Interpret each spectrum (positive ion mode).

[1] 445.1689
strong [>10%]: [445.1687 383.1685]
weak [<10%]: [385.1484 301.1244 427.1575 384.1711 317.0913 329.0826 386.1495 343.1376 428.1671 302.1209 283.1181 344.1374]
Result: Ion C18H30NaO11+, likely [M+Na]+ of C18H30O11; structure open. It comes off at 3.2 min.
Peak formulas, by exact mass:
- 445.1687 precursor
- 427.1575 C18H28NaO10+ (H2O lost)
- 385.1484 C16H26NaO9+ (C2H4O2 lost)
- 383.1685 C17H28NaO8+ (CH2O3 lost)

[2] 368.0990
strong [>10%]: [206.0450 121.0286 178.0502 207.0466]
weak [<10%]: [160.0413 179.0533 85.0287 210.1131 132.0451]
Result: Ion C16H18NO9+, likely [M+H]+ of C16H17NO9; structure open. It comes off at 0.7 min.
Chance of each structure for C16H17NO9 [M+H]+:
- Xanthurenate-8-O-glucoside, O=C(O)c1cc(O)c2cccc(OC3OC(CO)C(O)C(O)C3O)c2n1 0.19
- O=C(O)c1cc(OC2OC(CO)C(O)C(O)C2O)c2cccc(O)c2n1 0.03
- something else 0.78
Peak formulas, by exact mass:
- 206.0450 C10H8NO4+
- 178.0502 C9H8NO3+
- 121.0286 C7H5O2+

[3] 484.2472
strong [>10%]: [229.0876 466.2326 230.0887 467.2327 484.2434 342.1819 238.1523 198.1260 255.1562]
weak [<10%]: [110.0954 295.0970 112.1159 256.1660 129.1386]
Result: Unassigned. It comes off at 3.2 min.

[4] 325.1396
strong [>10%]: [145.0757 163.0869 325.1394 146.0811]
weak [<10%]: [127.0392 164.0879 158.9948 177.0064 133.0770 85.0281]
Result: Ion C15H21N2O6+, likely [M+H]+ of C15H20N2O6; structure open. Likely class: Organooxygen compounds. It comes off at 0.4 min.
Chance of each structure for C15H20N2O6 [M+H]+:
- Cc1ccc2nc(COC3OC(CO)C(O)C(O)C3O)[nH]c2c1 (in silico) 0.14
- something else 0.86
Peak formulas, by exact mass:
- 325.1394 precursor
- 163.0869 C9H11N2O+
- 145.0757 C9H9N2+
- 127.0392 C6H7O3+

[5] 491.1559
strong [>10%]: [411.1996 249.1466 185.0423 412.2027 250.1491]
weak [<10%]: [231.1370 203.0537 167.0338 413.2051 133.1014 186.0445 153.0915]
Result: Ion C19H32NaO11S+, likely [M+Na]+ of C19H32O11S; structure open. It comes off at 3.0 min.
Peak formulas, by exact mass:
- 411.1996 C19H32NaO8+ (SO3 lost)
- 249.1466 C13H22NaO3+
- 231.1370 C13H20NaO2+

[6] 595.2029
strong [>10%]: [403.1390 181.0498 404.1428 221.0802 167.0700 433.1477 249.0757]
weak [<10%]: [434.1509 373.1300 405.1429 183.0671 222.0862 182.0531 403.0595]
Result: Ion formula C28H35O14+; adduct and structure open. It comes off at 3.1 min.
Peak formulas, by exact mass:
- 433.1477 C22H25O9+
- 403.1390 C21H23O8+
- 373.1300 C20H21O7+
- 249.0757 C13H13O5+
- 221.0802 C12H13O4+
- 181.0498 C9H9O4+
- 167.0700 C9H11O3+

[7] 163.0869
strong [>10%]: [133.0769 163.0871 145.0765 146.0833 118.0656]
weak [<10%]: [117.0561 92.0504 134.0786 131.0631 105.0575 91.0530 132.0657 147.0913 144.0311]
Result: Ion formula C9H11N2O+; adduct and structure open. It comes off at 0.4 min.
Peak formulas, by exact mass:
- 163.0871 precursor
- 146.0833 C9H10N2+•
- 145.0765 C9H9N2+ (H2O lost)
- 133.0769 C8H9N2+ (CH2O lost)
- 118.0656 C8H8N+ (CH3NO lost)
- 92.0504 C6H6N+ (C3H5NO lost)

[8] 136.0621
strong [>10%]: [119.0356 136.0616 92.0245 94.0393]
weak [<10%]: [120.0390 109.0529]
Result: Ion formula C5H6N5+; adduct and structure open. It comes off at 0.3 min.
Peak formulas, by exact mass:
- 136.0616 precursor
- 119.0356 C5H3N4+ (NH3 lost)
- 94.0393 C4H4N3+ (CH2N2 lost)
- 92.0245 C4H2N3+ (CH4N2 lost)

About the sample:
Source given for the study: food metagenome
Acquired on: maXis
Preparation in this study: Global FoodOmics ethanol extraction; C18 reversed-phase UHPLC; Bruker maXis Impact QTOF, positive polarity data-dependent LC-MS/MS.
Study design: Untargeted LC-MS/MS foodomics survey of many different foods (plants, meats, fish, teas, nuts) extracted with ethanol. Each sample is a different food item, so the design is a catalogue of food types rather than an intervention.
Extract: ethanol
Food type: Borage
Method: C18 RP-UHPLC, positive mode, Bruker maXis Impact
Setting: food
Material: borage blue leaf
Title: GFOP - Food subset - Ion Identity Networking
Repository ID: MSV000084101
